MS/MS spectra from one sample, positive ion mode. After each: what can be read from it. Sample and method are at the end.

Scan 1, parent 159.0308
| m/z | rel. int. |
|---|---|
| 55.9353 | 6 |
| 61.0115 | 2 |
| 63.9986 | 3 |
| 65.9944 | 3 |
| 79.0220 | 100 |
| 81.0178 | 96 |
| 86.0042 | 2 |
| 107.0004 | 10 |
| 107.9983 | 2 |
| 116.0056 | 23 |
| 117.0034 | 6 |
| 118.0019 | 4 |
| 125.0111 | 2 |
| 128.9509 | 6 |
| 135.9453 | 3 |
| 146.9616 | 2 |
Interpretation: Unknown. Retention time: 1.0 min.

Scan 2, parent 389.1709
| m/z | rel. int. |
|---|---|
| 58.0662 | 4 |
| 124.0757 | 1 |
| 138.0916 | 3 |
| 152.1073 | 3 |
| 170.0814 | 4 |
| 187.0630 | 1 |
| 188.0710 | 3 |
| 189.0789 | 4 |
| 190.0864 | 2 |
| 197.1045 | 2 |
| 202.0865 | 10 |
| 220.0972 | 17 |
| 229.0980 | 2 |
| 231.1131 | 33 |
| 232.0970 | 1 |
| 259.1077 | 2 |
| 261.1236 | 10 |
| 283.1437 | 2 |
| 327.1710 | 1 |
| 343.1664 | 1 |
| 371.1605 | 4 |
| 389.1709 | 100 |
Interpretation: Ion C20H25N2O6+, likely [M+H]+ of C20H24N2O6; structure open. Retention time: 1.1 min.
Assigned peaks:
  389.1709 = precursor
  371.1605 = C20H23N2O5+ loss of H2O
  327.1710 = C19H23N2O3+ loss of CH2O3
  283.1437 = C17H19N2O2+
  261.1236 = C14H17N2O3+
  259.1077 = C14H15N2O3+
  231.1131 = C13H15N2O2+
  229.0980 = C13H13N2O2+
  220.0972 = C12H14NO3+
  202.0865 = C12H12NO2+
  190.0864 = C11H12NO2+
  189.0789 = C11H11NO2+•
  188.0710 = C11H10NO2+
  170.0814 = C8H12NO3+
  152.1073 = C9H14NO+
  138.0916 = C8H12NO+
  58.0662 = C3H8N+

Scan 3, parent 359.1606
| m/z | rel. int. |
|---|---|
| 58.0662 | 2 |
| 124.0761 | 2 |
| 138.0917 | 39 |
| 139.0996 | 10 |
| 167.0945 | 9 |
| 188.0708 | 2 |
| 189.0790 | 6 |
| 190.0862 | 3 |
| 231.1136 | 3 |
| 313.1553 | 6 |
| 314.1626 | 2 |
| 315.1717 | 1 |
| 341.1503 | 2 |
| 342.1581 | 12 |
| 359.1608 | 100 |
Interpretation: Ion C19H23N2O5+, likely [M+H]+ of C19H22N2O5; structure open. Retention time: 1.2 min.
Assigned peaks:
  359.1608 = precursor
  342.1581 = C19H22N2O4+•
  341.1503 = C19H21N2O4+ loss of H2O
  313.1553 = C18H21N2O3+ loss of CH2O2
  231.1136 = C13H15N2O2+
  190.0862 = C11H12NO2+
  189.0790 = C11H11NO2+•
  188.0708 = C11H10NO2+
  167.0945 = C9H13NO2+•
  138.0917 = C8H12NO+
  124.0761 = C7H10NO+
  58.0662 = C3H8N+
Chance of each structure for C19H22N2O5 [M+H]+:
  14,15-dihydroxygelsenicine, CCC1=NC2CC3(C(=O)N(OC)c4ccccc43)C3OCC2C1(O)C3O, p=0.04
  CCC1=NC2CC3(C(=O)N(OC)c4cc(O)ccc43)C3OCC2C1C3O, p=0.04
  CCC1=NC2CC3(C(=O)N(O)c4cc(OC)ccc43)C3OCC2C1C3O (in silico), p=0.03
  not listed, p=0.89

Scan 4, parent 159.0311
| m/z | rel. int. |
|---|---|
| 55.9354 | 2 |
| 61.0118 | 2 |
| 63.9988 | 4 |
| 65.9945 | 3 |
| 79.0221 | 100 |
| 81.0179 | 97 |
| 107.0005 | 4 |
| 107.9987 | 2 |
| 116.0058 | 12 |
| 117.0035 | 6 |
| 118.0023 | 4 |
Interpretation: Unassigned. Retention time: 0.9 min.

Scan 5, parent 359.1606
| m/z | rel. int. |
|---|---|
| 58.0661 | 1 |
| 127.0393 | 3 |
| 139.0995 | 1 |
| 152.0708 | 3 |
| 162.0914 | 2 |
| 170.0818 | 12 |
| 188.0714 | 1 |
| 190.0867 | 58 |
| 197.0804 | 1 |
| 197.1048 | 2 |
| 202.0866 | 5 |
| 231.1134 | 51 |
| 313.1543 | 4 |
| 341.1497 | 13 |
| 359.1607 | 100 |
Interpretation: The ion is C19H23N2O5+. Likely class: Indoles and derivatives. Retention time: 1.2 min.
Assigned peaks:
  359.1607 = precursor
  341.1497 = C19H21N2O4+ loss of H2O
  313.1543 = C18H21N2O3+ loss of CH2O2
  231.1134 = C13H15N2O2+
  202.0866 = C12H12NO2+
  190.0867 = C11H12NO2+
  170.0818 = C8H12NO3+
  152.0708 = C8H10NO2+
  127.0393 = C6H7O3+

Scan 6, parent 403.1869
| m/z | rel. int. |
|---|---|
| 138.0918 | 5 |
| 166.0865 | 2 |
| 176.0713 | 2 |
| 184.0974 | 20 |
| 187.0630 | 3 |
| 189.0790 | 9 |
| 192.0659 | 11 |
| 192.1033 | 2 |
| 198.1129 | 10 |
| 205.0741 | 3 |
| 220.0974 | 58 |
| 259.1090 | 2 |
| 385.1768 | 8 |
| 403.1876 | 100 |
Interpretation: Ion C21H27N2O6+, likely [M+H]+ of C21H26N2O6; structure open. Retention time: 1.3 min.
Assigned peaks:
  403.1876 = precursor
  385.1768 = C21H25N2O5+ loss of H2O
  220.0974 = C12H14NO3+
  198.1129 = C10H16NO3+
  192.0659 = C10H10NO3+
  189.0790 = C11H11NO2+•
  184.0974 = C9H14NO3+
  138.0918 = C8H12NO+

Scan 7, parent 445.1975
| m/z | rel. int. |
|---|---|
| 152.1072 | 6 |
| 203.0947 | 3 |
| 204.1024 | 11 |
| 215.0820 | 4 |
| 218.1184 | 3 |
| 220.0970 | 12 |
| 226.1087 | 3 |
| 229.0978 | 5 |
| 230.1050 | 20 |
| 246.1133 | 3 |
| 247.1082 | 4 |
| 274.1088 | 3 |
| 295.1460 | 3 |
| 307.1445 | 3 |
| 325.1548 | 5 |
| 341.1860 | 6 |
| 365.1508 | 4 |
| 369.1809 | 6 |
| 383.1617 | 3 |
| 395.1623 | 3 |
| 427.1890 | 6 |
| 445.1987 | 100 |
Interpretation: Ion C23H29N2O7+, likely [M+H]+ of C23H28N2O7; structure open. Retention time: 1.3 min.
Assigned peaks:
  445.1987 = precursor
  427.1890 = C23H27N2O6+ loss of H2O
  395.1623 = C22H23N2O5+ loss of CH6O2
  383.1617 = C21H23N2O5+ loss of C2H6O2
  369.1809 = C21H25N2O4+ loss of C2H4O3
  365.1508 = C21H21N2O4+ loss of C2H8O3
  341.1860 = C20H25N2O3+
  325.1548 = C19H21N2O3+
  307.1445 = C19H19N2O2+
  295.1460 = C18H19N2O2+
  274.1088 = C15H16NO4+
  247.1082 = C13H15N2O3+
  246.1133 = C14H16NO3+
  230.1050 = C10H16NO5+
  229.0978 = C13H13N2O2+
  226.1087 = C11H16NO4+
  220.0970 = C12H14NO3+
  218.1184 = C13H16NO2+
  215.0820 = C12H11N2O2+
  204.1024 = C12H14NO2+
  203.0947 = C12H13NO2+•
  152.1072 = C9H14NO+

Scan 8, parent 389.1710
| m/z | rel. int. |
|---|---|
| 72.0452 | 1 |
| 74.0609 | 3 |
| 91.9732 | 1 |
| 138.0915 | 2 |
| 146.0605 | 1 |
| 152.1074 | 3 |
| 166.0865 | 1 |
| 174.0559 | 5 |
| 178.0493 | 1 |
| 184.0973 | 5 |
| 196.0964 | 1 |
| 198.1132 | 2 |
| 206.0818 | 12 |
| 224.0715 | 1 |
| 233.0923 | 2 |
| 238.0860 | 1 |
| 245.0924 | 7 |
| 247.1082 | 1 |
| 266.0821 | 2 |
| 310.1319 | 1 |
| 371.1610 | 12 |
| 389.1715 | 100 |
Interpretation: Tentative composition C20H25N2O6+. Retention time: 0.7 min.
Assigned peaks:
  389.1715 = precursor
  371.1610 = C20H23N2O5+ loss of H2O
  310.1319 = C15H20NO6+ loss of C5H5N
  247.1082 = C13H15N2O3+
  245.0924 = C13H13N2O3+
  238.0860 = C15H12NO2+
  233.0923 = C12H13N2O3+
  224.0715 = C14H10NO2+
  206.0818 = C11H12NO3+
  198.1132 = C10H16NO3+
  196.0964 = C10H14NO3+
  184.0973 = C9H14NO3+
  174.0559 = C10H8NO2+
  166.0865 = C9H12NO2+
  152.1074 = C9H14NO+
  146.0605 = C9H8NO+
  138.0915 = C8H12NO+
  74.0609 = C3H8NO+
  72.0452 = C3H6NO+

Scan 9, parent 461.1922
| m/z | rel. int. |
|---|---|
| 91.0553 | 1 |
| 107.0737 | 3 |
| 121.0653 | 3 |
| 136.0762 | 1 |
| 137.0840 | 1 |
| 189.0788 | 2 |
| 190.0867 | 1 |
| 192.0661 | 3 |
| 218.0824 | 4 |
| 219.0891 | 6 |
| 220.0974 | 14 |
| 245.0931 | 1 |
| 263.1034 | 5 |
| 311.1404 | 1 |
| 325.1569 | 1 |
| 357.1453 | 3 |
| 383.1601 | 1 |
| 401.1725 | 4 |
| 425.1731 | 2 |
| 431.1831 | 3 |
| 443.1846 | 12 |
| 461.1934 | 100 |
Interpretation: Ion C23H29N2O8+, likely [M+H]+ of C23H28N2O8; structure open. Retention time: 1.2 min.
Assigned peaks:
  461.1934 = precursor
  443.1846 = C23H27N2O7+ loss of H2O
  431.1831 = C22H27N2O7+ loss of CH2O
  425.1731 = C23H25N2O6+ loss of 2 H2O
  401.1725 = C21H25N2O6+ loss of C2H4O2
  383.1601 = C21H23N2O5+ loss of C2H6O3
  357.1453 = C19H21N2O5+
  325.1569 = C19H21N2O3+
  311.1404 = C18H19N2O3+
  263.1034 = C13H15N2O4+
  245.0931 = C13H13N2O3+
  220.0974 = C12H14NO3+
  219.0891 = C12H13NO3+•
  218.0824 = C12H12NO3+
  192.0661 = C10H10NO3+
  190.0867 = C11H12NO2+
  189.0788 = C11H11NO2+•
  136.0762 = C8H10NO+
  121.0653 = C8H9O+
  107.0737 = C7H9N+•
  91.0553 = C7H7+

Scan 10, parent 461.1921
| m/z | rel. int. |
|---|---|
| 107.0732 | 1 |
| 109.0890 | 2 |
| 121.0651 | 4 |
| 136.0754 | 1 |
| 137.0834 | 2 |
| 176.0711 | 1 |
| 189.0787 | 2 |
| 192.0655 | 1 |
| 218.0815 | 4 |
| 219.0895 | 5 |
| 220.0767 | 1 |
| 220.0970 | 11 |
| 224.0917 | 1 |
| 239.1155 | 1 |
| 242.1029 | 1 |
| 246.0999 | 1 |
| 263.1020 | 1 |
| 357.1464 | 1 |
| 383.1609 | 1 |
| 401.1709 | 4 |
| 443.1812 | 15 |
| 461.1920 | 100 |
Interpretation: Ion C23H29N2O8+, likely [M+H]+ of C23H28N2O8; structure open. Retention time: 1.1 min.
Assigned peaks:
  461.1920 = precursor
  443.1812 = C23H27N2O7+ loss of H2O
  401.1709 = C21H25N2O6+ loss of C2H4O2
  383.1609 = C21H23N2O5+ loss of C2H6O3
  357.1464 = C19H21N2O5+
  246.0999 = C10H16NO6+
  242.1029 = C11H16NO5+
  224.0917 = C11H14NO4+
  220.0970 = C12H14NO3+
  220.0767 = C15H10NO+
  219.0895 = C12H13NO3+•
  218.0815 = C12H12NO3+
  192.0655 = C10H10NO3+
  189.0787 = C11H11NO2+•
  176.0711 = C10H10NO2+
  137.0834 = C8H11NO+•
  136.0754 = C8H10NO+
  121.0651 = C8H9O+

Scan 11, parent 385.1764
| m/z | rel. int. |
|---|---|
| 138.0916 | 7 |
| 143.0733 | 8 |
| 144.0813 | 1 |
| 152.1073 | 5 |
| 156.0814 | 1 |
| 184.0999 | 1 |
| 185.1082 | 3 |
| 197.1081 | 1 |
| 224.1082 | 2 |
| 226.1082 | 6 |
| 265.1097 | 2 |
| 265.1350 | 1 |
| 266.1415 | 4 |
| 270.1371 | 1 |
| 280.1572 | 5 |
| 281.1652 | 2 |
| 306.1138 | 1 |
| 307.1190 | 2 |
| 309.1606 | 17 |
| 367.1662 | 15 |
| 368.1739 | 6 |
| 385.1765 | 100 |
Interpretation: The ion is C21H25N2O5+. Retention time: 1.3 min.
Assigned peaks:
  385.1765 = precursor
  368.1739 = C21H24N2O4+•
  367.1662 = C21H23N2O4+ loss of H2O
  309.1606 = C19H21N2O2+ loss of C2H4O3
  306.1138 = C19H16NO3+ loss of C2H9NO2
  281.1652 = C18H21N2O+
  280.1572 = C15H22NO4+
  266.1415 = C14H20NO4+
  265.1350 = C17H17N2O+
  265.1097 = C14H17O5+
  226.1082 = C11H16NO4+
  224.1082 = C15H14NO+
  197.1081 = C13H13N2+
  185.1082 = C12H13N2+
  156.0814 = C11H10N+
  152.1073 = C9H14NO+
  144.0813 = C10H10N+
  143.0733 = C10H9N+•
  138.0916 = C8H12NO+

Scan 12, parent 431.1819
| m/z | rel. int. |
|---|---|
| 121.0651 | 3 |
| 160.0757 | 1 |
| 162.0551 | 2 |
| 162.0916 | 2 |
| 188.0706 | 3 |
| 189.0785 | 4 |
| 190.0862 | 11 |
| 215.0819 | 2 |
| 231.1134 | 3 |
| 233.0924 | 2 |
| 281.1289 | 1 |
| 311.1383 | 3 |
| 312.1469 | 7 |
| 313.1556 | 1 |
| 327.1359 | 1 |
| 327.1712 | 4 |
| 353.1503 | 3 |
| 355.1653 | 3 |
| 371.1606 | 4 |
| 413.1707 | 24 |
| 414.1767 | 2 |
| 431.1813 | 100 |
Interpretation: Ion C22H27N2O7+, likely [M+H]+ of C22H26N2O7; structure open. Retention time: 1.0 min.
Assigned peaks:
  431.1813 = precursor
  413.1707 = C22H25N2O6+ loss of H2O
  371.1606 = C20H23N2O5+ loss of C2H4O2
  355.1653 = C20H23N2O4+ loss of C2H4O3
  353.1503 = C20H21N2O4+ loss of C2H6O3
  327.1712 = C19H23N2O3+
  327.1359 = C18H19N2O4+
  313.1556 = C18H21N2O3+
  312.1469 = C15H22NO6+
  281.1289 = C17H17N2O2+
  233.0924 = C12H13N2O3+
  231.1134 = C13H15N2O2+
  215.0819 = C12H11N2O2+
  190.0862 = C11H12NO2+
  189.0785 = C11H11NO2+•
  188.0706 = C11H10NO2+
  162.0916 = C10H12NO+
  162.0551 = C9H8NO2+
  160.0757 = C10H10NO+
  121.0651 = C8H9O+

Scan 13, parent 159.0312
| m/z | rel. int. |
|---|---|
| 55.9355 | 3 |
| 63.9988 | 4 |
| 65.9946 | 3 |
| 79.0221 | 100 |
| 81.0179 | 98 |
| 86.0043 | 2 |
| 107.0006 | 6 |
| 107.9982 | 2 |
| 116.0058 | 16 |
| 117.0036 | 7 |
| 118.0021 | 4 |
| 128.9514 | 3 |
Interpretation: No annotation. Retention time: 0.9 min.

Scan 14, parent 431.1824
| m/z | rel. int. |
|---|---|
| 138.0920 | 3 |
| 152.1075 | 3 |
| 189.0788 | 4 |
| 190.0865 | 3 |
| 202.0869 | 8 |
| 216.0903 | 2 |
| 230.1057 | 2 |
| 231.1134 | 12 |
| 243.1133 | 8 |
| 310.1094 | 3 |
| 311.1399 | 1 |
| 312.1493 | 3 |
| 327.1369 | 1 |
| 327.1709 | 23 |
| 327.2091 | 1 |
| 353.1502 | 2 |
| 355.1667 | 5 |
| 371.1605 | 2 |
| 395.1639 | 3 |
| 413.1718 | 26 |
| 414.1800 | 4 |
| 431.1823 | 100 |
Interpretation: Ion C22H27N2O7+, likely [M+H]+ of C22H26N2O7; structure open. Retention time: 1.1 min.
Assigned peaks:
  431.1823 = precursor
  414.1800 = C22H26N2O6+•
  413.1718 = C22H25N2O6+ loss of H2O
  395.1639 = C22H23N2O5+ loss of 2 H2O
  371.1605 = C20H23N2O5+ loss of C2H4O2
  355.1667 = C20H23N2O4+ loss of C2H4O3
  353.1502 = C20H21N2O4+ loss of C2H6O3
  327.1709 = C19H23N2O3+
  311.1399 = C18H19N2O3+
  310.1094 = C18H16NO4+
  243.1133 = C14H15N2O2+
  231.1134 = C13H15N2O2+
  202.0869 = C12H12NO2+
  190.0865 = C11H12NO2+
  189.0788 = C11H11NO2+•
  152.1075 = C9H14NO+
  138.0920 = C8H12NO+

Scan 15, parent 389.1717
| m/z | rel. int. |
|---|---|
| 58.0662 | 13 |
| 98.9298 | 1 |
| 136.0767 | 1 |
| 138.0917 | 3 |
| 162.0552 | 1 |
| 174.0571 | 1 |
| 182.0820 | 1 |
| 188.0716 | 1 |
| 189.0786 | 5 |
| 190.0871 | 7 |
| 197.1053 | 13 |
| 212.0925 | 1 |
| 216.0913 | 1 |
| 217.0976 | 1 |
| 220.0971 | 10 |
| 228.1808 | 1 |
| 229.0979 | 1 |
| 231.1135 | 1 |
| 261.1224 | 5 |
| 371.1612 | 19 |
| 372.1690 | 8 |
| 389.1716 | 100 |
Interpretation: Tentative composition C20H25N2O6+. Retention time: 0.8 min.
Assigned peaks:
  389.1716 = precursor
  372.1690 = C20H24N2O5+•
  371.1612 = C20H23N2O5+ loss of H2O
  231.1135 = C13H15N2O2+
  229.0979 = C13H13N2O2+
  220.0971 = C12H14NO3+
  217.0976 = C12H13N2O2+
  212.0925 = C10H14NO4+
  197.1053 = C10H15NO3+•
  190.0871 = C11H12NO2+
  189.0786 = C11H11NO2+•
  188.0716 = C11H10NO2+
  182.0820 = C9H12NO3+
  162.0552 = C9H8NO2+
  138.0917 = C8H12NO+
  58.0662 = C3H8N+

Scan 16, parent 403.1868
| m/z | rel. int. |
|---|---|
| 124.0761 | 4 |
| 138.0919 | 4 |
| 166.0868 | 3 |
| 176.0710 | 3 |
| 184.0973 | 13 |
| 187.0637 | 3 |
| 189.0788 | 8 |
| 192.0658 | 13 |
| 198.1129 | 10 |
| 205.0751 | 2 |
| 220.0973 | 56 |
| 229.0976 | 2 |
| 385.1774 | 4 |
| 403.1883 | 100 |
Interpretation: Ion C21H27N2O6+, likely [M+H]+ of C21H26N2O6; structure open. Retention time: 0.9 min.
Assigned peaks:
  403.1883 = precursor
  385.1774 = C21H25N2O5+ loss of H2O
  229.0976 = C13H13N2O2+
  220.0973 = C12H14NO3+
  198.1129 = C10H16NO3+
  192.0658 = C10H10NO3+
  189.0788 = C11H11NO2+•
  184.0973 = C9H14NO3+
  176.0710 = C10H10NO2+
  166.0868 = C9H12NO2+
  138.0919 = C8H12NO+
  124.0761 = C7H10NO+

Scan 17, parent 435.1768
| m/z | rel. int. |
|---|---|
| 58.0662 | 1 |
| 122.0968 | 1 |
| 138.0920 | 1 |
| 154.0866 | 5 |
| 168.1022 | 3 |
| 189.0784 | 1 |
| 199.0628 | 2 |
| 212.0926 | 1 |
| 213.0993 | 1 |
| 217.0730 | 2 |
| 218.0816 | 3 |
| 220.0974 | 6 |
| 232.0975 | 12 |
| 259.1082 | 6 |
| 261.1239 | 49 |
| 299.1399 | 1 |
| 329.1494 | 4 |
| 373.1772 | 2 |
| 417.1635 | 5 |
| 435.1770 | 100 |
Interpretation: The ion is C21H27N2O8+. Another ion of the same compound would help confirm this. Retention time: 0.9 min.
Assigned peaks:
  435.1770 = precursor
  373.1772 = C20H25N2O5+ loss of CH2O3
  329.1494 = C18H21N2O4+
  261.1239 = C14H17N2O3+
  259.1082 = C14H15N2O3+
  232.0975 = C13H14NO3+
  220.0974 = C12H14NO3+
  218.0816 = C12H12NO3+
  217.0730 = C9H13O6+
  168.1022 = C9H14NO2+
  154.0866 = C8H12NO2+

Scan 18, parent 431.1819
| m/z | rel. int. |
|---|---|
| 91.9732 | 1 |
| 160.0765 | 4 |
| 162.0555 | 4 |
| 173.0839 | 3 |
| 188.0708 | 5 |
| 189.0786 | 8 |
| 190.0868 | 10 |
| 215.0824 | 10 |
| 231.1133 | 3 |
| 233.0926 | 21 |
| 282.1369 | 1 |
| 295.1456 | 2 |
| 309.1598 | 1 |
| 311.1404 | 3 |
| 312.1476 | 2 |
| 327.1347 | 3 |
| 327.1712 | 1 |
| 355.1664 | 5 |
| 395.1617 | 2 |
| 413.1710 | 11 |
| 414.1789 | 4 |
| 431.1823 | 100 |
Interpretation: Ion C22H27N2O7+, likely [M+H]+ of C22H26N2O7; structure open. Retention time: 1.3 min.
Assigned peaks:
  431.1823 = precursor
  414.1789 = C22H26N2O6+•
  413.1710 = C22H25N2O6+ loss of H2O
  395.1617 = C22H23N2O5+ loss of 2 H2O
  355.1664 = C20H23N2O4+ loss of C2H4O3
  327.1712 = C19H23N2O3+
  327.1347 = C18H19N2O4+
  311.1404 = C18H19N2O3+
  309.1598 = C19H21N2O2+
  295.1456 = C18H19N2O2+
  233.0926 = C12H13N2O3+
  231.1133 = C13H15N2O2+
  215.0824 = C12H11N2O2+
  190.0868 = C11H12NO2+
  189.0786 = C11H11NO2+•
  188.0708 = C11H10NO2+
  173.0839 = C11H11NO+•
  162.0555 = C9H8NO2+
  160.0765 = C10H10NO+

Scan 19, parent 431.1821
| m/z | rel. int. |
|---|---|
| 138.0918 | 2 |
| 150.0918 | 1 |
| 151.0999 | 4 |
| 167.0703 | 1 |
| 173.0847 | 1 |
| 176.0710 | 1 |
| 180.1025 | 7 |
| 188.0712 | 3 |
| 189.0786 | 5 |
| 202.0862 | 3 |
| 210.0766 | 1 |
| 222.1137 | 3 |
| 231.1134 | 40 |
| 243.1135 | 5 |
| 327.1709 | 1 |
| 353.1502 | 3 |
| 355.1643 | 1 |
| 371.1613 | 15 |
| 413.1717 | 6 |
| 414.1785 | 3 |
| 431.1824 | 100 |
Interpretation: Ion C22H27N2O7+, likely [M+H]+ of C22H26N2O7; structure open. Retention time: 1.2 min.
Assigned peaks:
  431.1824 = precursor
  413.1717 = C22H25N2O6+ loss of H2O
  371.1613 = C20H23N2O5+ loss of C2H4O2
  353.1502 = C20H21N2O4+ loss of C2H6O3
  243.1135 = C14H15N2O2+
  231.1134 = C13H15N2O2+
  222.1137 = C12H16NO3+
  202.0862 = C12H12NO2+
  189.0786 = C11H11NO2+•
  188.0712 = C11H10NO2+
  180.1025 = C10H14NO2+
  138.0918 = C8H12NO+

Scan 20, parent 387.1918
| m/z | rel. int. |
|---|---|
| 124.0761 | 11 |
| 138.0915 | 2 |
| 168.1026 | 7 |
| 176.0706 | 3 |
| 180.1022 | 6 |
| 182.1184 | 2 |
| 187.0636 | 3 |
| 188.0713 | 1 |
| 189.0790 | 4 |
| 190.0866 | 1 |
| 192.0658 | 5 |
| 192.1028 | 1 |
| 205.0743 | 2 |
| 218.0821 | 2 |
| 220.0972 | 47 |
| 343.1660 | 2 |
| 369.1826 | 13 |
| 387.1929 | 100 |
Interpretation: Ion C21H27N2O5+, likely [M+H]+ of C21H26N2O5; structure open. Retention time: 0.9 min.
Assigned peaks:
  387.1929 = precursor
  369.1826 = C21H25N2O4+ loss of H2O
  343.1660 = C19H23N2O4+ loss of C2H4O
  220.0972 = C12H14NO3+
  192.0658 = C10H10NO3+
  180.1022 = C10H14NO2+
  176.0706 = C10H10NO2+
  168.1026 = C9H14NO2+
  124.0761 = C7H10NO+

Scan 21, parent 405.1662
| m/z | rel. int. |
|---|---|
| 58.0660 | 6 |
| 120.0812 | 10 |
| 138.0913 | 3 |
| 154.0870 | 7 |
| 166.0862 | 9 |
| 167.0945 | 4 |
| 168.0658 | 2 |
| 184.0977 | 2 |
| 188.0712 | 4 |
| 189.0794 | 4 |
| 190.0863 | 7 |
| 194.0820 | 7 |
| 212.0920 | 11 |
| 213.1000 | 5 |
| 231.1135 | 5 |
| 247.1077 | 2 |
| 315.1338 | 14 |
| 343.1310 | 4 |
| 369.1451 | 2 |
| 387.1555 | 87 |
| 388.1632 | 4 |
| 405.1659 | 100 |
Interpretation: C20H25N2O7+ fits the precursor and fragments; [M+H]+ of C20H24N2O7. Structure not assigned. Retention time: 0.7 min.
Assigned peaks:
  405.1659 = precursor
  387.1555 = C20H23N2O6+ loss of H2O
  343.1310 = C18H19N2O5+ loss of C2H6O2
  315.1338 = C17H19N2O4+ loss of C3H6O3
  231.1135 = C13H15N2O2+
  212.0920 = C10H14NO4+
  194.0820 = C10H12NO3+
  190.0863 = C11H12NO2+
  188.0712 = C11H10NO2+
  166.0862 = C9H12NO2+
  154.0870 = C8H12NO2+
  120.0812 = C8H10N+
  58.0660 = C3H8N+

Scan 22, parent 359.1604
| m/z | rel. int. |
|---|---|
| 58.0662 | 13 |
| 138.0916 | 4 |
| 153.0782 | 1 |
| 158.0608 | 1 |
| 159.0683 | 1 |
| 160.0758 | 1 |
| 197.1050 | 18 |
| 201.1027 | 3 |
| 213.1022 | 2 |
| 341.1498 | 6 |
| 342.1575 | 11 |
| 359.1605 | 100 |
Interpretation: Tentative composition C19H23N2O5+. Retention time: 0.6 min.
Assigned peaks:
  359.1605 = precursor
  342.1575 = C19H22N2O4+•
  341.1498 = C19H21N2O4+ loss of H2O
  213.1022 = C13H13N2O+
  201.1027 = C12H13N2O+
  197.1050 = C10H15NO3+•
  160.0758 = C10H10NO+
  158.0608 = C10H8NO+
  138.0916 = C8H12NO+
  58.0662 = C3H8N+

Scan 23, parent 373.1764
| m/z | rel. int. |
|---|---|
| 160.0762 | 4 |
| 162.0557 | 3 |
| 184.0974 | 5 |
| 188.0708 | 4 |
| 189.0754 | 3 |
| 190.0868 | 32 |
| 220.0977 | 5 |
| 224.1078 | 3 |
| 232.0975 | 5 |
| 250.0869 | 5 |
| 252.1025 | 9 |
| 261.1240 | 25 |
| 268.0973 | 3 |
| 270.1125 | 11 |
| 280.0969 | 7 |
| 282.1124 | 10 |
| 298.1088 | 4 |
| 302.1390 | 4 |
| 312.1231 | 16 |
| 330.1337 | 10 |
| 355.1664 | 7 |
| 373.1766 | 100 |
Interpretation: Ion C20H25N2O5+, likely [M+H]+ of C20H24N2O5; structure open. Retention time: 1.1 min.
Assigned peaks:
  373.1766 = precursor
  355.1664 = C20H23N2O4+ loss of H2O
  330.1337 = C18H20NO5+ loss of C2H5N
  312.1231 = C18H18NO4+ loss of C2H7NO
  302.1390 = C17H20NO4+ loss of C3H5NO
  298.1088 = C17H16NO4+ loss of C3H9NO
  282.1124 = C17H16NO3+ loss of C3H9NO2
  280.0969 = C17H14NO3+ loss of C3H11NO2
  270.1125 = C16H16NO3+
  268.0973 = C16H14NO3+
  261.1240 = C14H17N2O3+
  252.1025 = C16H14NO2+
  232.0975 = C13H14NO3+
  224.1078 = C15H14NO+
  220.0977 = C12H14NO3+
  190.0868 = C11H12NO2+
  189.0754 = C8H13O5+
  188.0708 = C11H10NO2+
  184.0974 = C9H14NO3+
  162.0557 = C9H8NO2+
  160.0762 = C10H10NO+

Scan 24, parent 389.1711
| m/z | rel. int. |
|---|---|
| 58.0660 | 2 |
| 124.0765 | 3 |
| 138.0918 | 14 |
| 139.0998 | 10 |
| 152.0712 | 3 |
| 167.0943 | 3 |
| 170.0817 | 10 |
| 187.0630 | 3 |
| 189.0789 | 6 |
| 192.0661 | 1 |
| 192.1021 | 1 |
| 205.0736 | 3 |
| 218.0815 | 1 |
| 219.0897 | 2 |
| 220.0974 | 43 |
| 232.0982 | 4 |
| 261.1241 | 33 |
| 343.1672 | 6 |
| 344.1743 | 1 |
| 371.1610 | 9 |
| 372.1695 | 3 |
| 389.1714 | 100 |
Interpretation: Ion C20H25N2O6+, likely [M+H]+ of C20H24N2O6; structure open. Retention time: 1.3 min.
Assigned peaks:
  389.1714 = precursor
  371.1610 = C20H23N2O5+ loss of H2O
  343.1672 = C19H23N2O4+ loss of CH2O2
  261.1241 = C14H17N2O3+
  232.0982 = C13H14NO3+
  220.0974 = C12H14NO3+
  189.0789 = C11H11NO2+•
  170.0817 = C8H12NO3+
  152.0712 = C8H10NO2+
  138.0918 = C8H12NO+
  124.0765 = C7H10NO+
  58.0660 = C3H8N+

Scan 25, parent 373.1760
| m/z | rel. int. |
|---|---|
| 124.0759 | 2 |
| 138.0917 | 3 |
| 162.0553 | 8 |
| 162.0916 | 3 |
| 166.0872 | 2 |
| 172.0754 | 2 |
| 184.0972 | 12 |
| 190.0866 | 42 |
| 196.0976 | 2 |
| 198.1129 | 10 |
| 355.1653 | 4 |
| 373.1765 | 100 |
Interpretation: Ion C20H25N2O5+, likely [M+H]+ of C20H24N2O5; structure open. Retention time: 0.9 min.
Assigned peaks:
  373.1765 = precursor
  355.1653 = C20H23N2O4+ loss of H2O
  198.1129 = C10H16NO3+
  196.0976 = C10H14NO3+
  190.0866 = C11H12NO2+
  184.0972 = C9H14NO3+
  166.0872 = C9H12NO2+
  162.0916 = C10H12NO+
  162.0553 = C9H8NO2+
  138.0917 = C8H12NO+
  124.0759 = C7H10NO+

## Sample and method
Organism or sample type: Tabernaemontana coffeoides
MS platform: Q Exactive
Method: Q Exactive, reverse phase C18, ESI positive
Material: leaves
Extract: ethyl acetate (100%)
Project: sdiv ecometabolomics toydataset
